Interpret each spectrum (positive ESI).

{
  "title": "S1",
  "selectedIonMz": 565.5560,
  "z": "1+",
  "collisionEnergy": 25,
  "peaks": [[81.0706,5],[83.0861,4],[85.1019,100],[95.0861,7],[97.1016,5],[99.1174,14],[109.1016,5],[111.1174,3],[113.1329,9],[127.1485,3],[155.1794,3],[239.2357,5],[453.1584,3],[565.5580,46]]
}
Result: Formula only (level 4): ion C37H73O3+; adduct uncertain. tR 1045 s.
Peak formulas, by exact mass: m/z 565.5580 C37H73O3+ (precursor); m/z 113.1329 C8H17+; m/z 109.1016 C8H13+; m/z 99.1174 C7H15+; m/z 97.1016 C7H13+; m/z 95.0861 C7H11+; m/z 85.1019 C6H13+; m/z 83.0861 C6H11+; m/z 81.0706 C6H9+

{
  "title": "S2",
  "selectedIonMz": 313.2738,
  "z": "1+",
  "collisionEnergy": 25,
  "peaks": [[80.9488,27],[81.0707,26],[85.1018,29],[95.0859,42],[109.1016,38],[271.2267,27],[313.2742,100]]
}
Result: Composition C19H37O3+; not identified further. Likely class: Glycerolipids. Confidence 1.00. tR 1045 s.
Peak formulas, by exact mass: m/z 313.2742 C19H37O3+ (precursor); m/z 109.1016 C8H13+; m/z 95.0859 C7H11+; m/z 85.1018 C6H13+; m/z 81.0707 C6H9+

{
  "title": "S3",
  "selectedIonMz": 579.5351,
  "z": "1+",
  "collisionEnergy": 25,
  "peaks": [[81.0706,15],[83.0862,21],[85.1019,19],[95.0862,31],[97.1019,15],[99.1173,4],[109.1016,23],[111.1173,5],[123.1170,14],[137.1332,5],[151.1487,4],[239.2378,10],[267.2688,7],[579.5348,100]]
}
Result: Composition C37H71O4+; not identified further. Likely class: Glycerolipids. Confidence 0.99. tR 1047 s.
Peak formulas, by exact mass: m/z 579.5348 C37H71O4+ (precursor); m/z 267.2688 C18H35O+; m/z 239.2378 C16H31O+; m/z 151.1487 C11H19+; m/z 137.1332 C10H17+; m/z 123.1170 C9H15+; m/z 111.1173 C8H15+; m/z 109.1016 C8H13+; m/z 99.1173 C7H15+; m/z 97.1019 C7H13+; m/z 95.0862 C7H11+; m/z 85.1019 C6H13+; m/z 83.0862 C6H11+; m/z 81.0706 C6H9+

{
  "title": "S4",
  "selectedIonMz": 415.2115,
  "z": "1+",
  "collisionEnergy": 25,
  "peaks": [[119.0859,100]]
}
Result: Composition C24H31O6+; not identified further. Confidence 0.92. tR 1048 s.
Chance of each structure for C24H32O7 [M+H-H2O]+: Schizandrin, COc1cc2c(c(OC)c1OC)-c1c(cc(OC)c(OC)c1OC)CC(C)(O)C(C)C2: 27%; other: 73%
Peak formulas, by exact mass: m/z 119.0859 C9H11+

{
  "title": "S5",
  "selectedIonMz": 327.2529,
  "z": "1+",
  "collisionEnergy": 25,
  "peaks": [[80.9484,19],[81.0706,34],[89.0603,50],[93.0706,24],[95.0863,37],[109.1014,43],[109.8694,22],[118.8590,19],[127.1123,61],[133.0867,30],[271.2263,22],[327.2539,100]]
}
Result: Composition C19H35O4+; not identified further. Confidence 1.00. tR 1052 s.
Peak formulas, by exact mass: m/z 327.2539 C19H35O4+ (precursor); m/z 127.1123 C8H15O+; m/z 109.1014 C8H13+; m/z 95.0863 C7H11+; m/z 93.0706 C7H9+; m/z 81.0706 C6H9+

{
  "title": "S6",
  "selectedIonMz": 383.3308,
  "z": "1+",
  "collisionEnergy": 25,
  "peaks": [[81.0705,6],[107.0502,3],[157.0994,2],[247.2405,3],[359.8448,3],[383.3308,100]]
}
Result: Composition C27H43O+; not identified further. Confidence 1.00. tR 1053 s.
Chance of each structure: 7-Oxocholesterol, CC(C)CCCC(C)C1CCC2C3C(=O)C=C4CC(O)CCC4(C)C3CCC12C as [M+H-H2O]+: 27%; CC(C)CCCC(C)C1CCC2C3C(C=O)=C4C=CCCC4(C)C3CCC12C as [M+H]+: 7%; CC(C)CCCC(C)C1CCC2C3C(O)C4OC45CC(O)CCC5(C)C3CCC12C as [M+H-2H2O]+: 3%; other: 63%
Peak formulas, by exact mass: m/z 383.3308 C27H43O+ (precursor); m/z 107.0502 C7H7O+; m/z 81.0705 C6H9+

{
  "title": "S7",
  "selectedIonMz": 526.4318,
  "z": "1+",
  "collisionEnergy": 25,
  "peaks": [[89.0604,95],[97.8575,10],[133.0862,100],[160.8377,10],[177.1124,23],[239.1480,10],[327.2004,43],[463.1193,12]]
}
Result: Ion C27H60NO8+, likely [M+NH4]+ of C27H56O8; structure open. Likely class: Organooxygen compounds. Confidence 0.98. tR 1053 s.
Chance of each structure for C27H56O8 [M+NH4]+: CCCCCCCCCCCCCOCCOCCOCCOCCOCCOCCOCCO: 19%; CCCCCCCCCCCC(C)OCCOCCOCCOCCOCCOCCOCCO (in silico): 10%; other: 71%

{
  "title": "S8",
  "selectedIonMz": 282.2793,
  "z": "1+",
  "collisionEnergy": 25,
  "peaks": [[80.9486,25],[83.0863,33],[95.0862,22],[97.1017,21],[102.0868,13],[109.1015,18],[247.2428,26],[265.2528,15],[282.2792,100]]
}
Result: Composition C18H36NO+; not identified further. Likely class: Fatty Acyls. Confidence 1.00. tR 1055 s.
Peak formulas, by exact mass: m/z 282.2792 C18H36NO+ (precursor); m/z 247.2428 C18H31+ loss of H2O + NH3; m/z 109.1015 C8H13+ loss of C10H23NO; m/z 97.1017 C7H13+ loss of C11H23NO; m/z 95.0862 C7H11+ loss of C11H25NO; m/z 83.0863 C6H11+ loss of C12H25NO

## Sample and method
Organism: Homo sapiens
Acquired on: Thermo Q Exactive Orbitrap
Sample metadata: blank or medium control
This injection: method: positive ion mode; extract: methanol-chloroform lipid extraction; genotype: control shRNA (shNC); material: renal cancer cells; strain: RCC4; medium: DMEM with 10% fetal bovine serum
Data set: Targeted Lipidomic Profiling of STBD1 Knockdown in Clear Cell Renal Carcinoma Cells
